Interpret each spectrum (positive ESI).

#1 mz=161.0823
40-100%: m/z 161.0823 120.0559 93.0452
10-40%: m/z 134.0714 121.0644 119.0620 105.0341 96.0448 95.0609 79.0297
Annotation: Composition C8H9N4+; not identified further. Confidence 0.97. Eluted at 0.2 min.
Peak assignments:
- 79.0297 = C4H3N2+ (C4H6N2 lost)
- 93.0452 = C5H5N2+ (C3H4N2 lost)
- 95.0609 = C5H7N2+ (C3H2N2 lost)
- 120.0559 = C6H6N3+ (C2H3N lost)
- 121.0644 = C6H7N3+•
- 134.0714 = C7H8N3+ (HCN lost)
- 161.0823 = C8H9N4+ (precursor)

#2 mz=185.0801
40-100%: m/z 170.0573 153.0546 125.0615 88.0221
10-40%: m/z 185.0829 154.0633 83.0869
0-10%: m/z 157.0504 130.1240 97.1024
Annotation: Likely formula C9H12O4 ([M+H]+, ion C9H13O4+). Likely class: Phenols. Confidence 0.97. Eluted at 0.2 min.
Peak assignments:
- 153.0546 = C8H9O3+ (CH4O lost)
- 154.0633 = C8H10O3+•
- 157.0504 = C7H9O4+ (C2H4 lost)
- 170.0573 = C8H10O4+•
- 185.0829 = C9H13O4+ (precursor)

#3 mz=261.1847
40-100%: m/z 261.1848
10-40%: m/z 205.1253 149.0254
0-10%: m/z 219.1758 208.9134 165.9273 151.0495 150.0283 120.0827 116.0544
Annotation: Not annotated. Eluted at 0.3 min.

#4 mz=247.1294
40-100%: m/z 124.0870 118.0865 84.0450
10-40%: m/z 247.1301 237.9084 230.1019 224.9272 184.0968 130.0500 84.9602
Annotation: Likely formula C10H18N2O5 ([M+H]+, ion C10H19N2O5+). Likely class: Carboxylic acids and derivatives. Confidence 0.99. Eluted at 0.5 min.
Peak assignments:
- 84.0450 = C4H6NO+
- 118.0865 = C5H12NO2+
- 130.0500 = C5H8NO3+
- 184.0968 = C9H14NO3+ (CH5NO2 lost)
- 230.1019 = C10H16NO5+ (NH3 lost)
- 247.1301 = C10H19N2O5+ (precursor)
Chance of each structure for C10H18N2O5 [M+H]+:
- gamma-glutamylvaline, CC(C)C(NC(=O)CCC(N)C(=O)O)C(=O)O (0.22)
- 2-amino-5-[[(1S)-1-carboxybutyl]amino]-5-oxopentanoic acid, CCCC(NC(=O)CCC(N)C(=O)O)C(=O)O (0.15)
- none of these (0.63)

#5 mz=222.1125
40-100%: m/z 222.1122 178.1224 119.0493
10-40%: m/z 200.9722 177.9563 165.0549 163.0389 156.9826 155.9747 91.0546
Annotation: Composition C12H16NO3+; not identified further. Confidence 0.96. Eluted at 0.9 min.
Peak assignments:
- 91.0546 = C7H7+
- 119.0493 = C8H7O+
- 163.0389 = C9H7O3+ (C3H9N lost)
- 165.0549 = C9H9O3+ (C3H7N lost)
- 178.1224 = C11H16NO+ (CO2 lost)
- 222.1122 = C12H16NO3+ (precursor)

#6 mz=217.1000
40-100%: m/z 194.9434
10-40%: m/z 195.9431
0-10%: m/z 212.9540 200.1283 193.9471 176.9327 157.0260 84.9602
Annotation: No annotation. Eluted at 0.9 min.

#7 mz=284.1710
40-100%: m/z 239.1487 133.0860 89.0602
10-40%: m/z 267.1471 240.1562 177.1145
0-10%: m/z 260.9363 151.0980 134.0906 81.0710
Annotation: Likely formula C11H22O7 ([M+NH4]+, ion C11H26NO7+). Confidence 0.98. Eluted at 1.7 min.
Peak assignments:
- 81.0710 = C6H9+
- 89.0602 = C4H9O2+
- 133.0860 = C6H13O3+
- 239.1487 = C10H23O6+ (CH3NO lost)
Chance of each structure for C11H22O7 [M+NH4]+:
- O=COCCOCCOCCOCCOCCO (in silico) (0.21)
- none of these (0.79)

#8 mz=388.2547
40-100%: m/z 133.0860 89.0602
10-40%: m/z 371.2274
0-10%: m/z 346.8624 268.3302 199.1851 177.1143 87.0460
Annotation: Best structure, with high confidence: Octaethylene glycol, OCCOCCOCCOCCOCCOCCOCCOCCO (C16H34O9, [M+NH4]+). Likely class: Organooxygen compounds. Confidence 0.90. Eluted at 1.9 min.
Peak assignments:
- 89.0602 = C4H9O2+ from *CCOCCO
- 133.0860 = C6H13O3+ from *CCOCCOCCO
- 371.2274 = C16H35O9+ (NH3 lost)
Chance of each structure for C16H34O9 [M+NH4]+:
- Octaethylene glycol, OCCOCCOCCOCCOCCOCCOCCOCCO (0.90)
- none of these (0.10)

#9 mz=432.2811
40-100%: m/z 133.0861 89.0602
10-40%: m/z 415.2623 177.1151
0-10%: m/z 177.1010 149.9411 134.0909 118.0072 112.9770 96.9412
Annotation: Composition C18H42NO10+; not identified further. Likely class: Organooxygen compounds. Confidence 1.00. Eluted at 2.1 min.
Peak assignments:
- 89.0602 = C4H9O2+
- 133.0861 = C6H13O3+
- 177.1151 = C11H15NO+•

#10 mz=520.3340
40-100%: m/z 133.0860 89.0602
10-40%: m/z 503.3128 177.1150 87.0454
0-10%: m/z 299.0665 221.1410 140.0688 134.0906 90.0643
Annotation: undecaethylene glycol, C22H46O12, [M+NH4]+, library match (level 2). SMILES OCCOCCOCCOCCOCCOCCOCCOCCOCCOCCOCCO. Class: Organic oxygen compounds / Organooxygen compounds. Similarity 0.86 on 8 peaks. Eluted at 2.3 min.
Peak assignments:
- 89.0602 = C4H9O2+ from *CCOCCO
- 133.0860 = C6H13O3+ from *CCOCCOCCO
- 177.1150 = C11H15NO+•

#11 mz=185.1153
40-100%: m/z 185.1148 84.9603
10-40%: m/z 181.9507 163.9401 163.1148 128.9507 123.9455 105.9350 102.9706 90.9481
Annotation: Unknown. Eluted at 2.5 min.

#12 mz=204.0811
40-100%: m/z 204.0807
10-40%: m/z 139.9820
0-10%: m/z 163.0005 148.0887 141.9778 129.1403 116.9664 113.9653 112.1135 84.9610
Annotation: No annotation. Eluted at 2.5 min.

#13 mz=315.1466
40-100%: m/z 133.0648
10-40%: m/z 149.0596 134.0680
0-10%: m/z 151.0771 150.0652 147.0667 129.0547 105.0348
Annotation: No confident match or formula. Eluted at 2.5 min.

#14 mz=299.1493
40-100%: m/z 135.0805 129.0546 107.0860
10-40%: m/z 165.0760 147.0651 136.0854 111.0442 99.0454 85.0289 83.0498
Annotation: Likely formula C15H22O6 ([M+H]+, ion C15H23O6+). Confidence 0.96. Eluted at 2.6 min.
Peak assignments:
- 83.0498 = C5H7O+
- 85.0289 = C4H5O2+
- 107.0860 = C8H11+
- 111.0442 = C6H7O2+
- 129.0546 = C6H9O3+
- 135.0805 = C9H11O+
- 147.0651 = C6H11O4+
- 165.0760 = C6H13O5+
Chance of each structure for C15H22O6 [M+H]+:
- Cc1ccc(C2OCC(O)C(C(O)C(O)CO)O2)cc1C (0.17)
- Cc1ccc(C2OC(CO)C(O)C(C(O)CO)O2)cc1C (0.08)
- Cc1ccc(C2OCC(O)C(C(O)C(O)CO)O2)c(C)c1 (0.06)
- none of these (0.69)

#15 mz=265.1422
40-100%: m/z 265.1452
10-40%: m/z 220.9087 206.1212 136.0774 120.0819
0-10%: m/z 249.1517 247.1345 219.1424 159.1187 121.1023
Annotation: No annotation. Eluted at 3.0 min.

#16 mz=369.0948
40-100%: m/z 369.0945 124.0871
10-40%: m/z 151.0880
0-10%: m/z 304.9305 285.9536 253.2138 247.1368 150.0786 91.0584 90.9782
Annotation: No annotation. Eluted at 3.0 min.

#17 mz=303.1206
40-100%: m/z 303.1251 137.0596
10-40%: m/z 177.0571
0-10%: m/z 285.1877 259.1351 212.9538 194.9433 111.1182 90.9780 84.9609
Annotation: Not annotated. Eluted at 3.2 min.

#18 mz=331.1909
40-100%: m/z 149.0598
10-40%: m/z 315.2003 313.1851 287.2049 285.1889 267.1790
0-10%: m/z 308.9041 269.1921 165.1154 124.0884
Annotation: Unknown. Eluted at 3.2 min.

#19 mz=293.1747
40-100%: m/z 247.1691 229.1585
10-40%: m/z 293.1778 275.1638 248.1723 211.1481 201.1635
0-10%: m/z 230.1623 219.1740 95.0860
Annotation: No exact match. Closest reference: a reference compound, CC(C(=O)O)=C1CCC2(C)CCC(O)C(C)C2C1=O ([M+H]+ 267.1591), shifted by +26.0157 (+C2H2). (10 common, 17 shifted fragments) Formula C17H24O4, [M+H]+. Suggests C2H2 more (two carbons and a double bond). Treat the relationship as a lead only. Eluted at 3.4 min.
Peak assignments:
- 95.0860 = C7H11+
- 201.1635 = C15H21+ (C2H4O4 lost)
- 211.1481 = C16H19+ (CH6O4 lost)
- 219.1740 = C15H23O+ (C2H2O3 lost)
- 229.1585 = C16H21O+ (CH2O2 + H2O lost)
- 247.1691 = C16H23O2+ (CH2O2 lost)
- 275.1638 = C17H23O3+ (H2O lost)
- 293.1778 = C17H25O4+ (precursor)

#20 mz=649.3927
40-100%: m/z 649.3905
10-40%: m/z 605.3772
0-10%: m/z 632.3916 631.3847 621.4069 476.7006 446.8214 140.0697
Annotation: Ion C41H50FN4O2+; neutral C41H49FN4O2, RDBE 19; structure open. Eluted at 3.7 min.
Peak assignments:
- 605.3772 = C40H48FN3O+•
- 631.3847 = C41H48FN4O+ (H2O lost)
- 632.3916 = C41H49FN4O+•
- 649.3905 = C41H50FN4O2+ (precursor)

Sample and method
Study organism: Homo sapiens
Instrument: Q Exactive
Preparation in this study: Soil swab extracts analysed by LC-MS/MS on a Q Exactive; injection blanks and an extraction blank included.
Sample: time: 8 days since placement; health: post rupture; treatment: corpse decomposition; setting: pine forest; material: soil beneath corpse left hip
Project: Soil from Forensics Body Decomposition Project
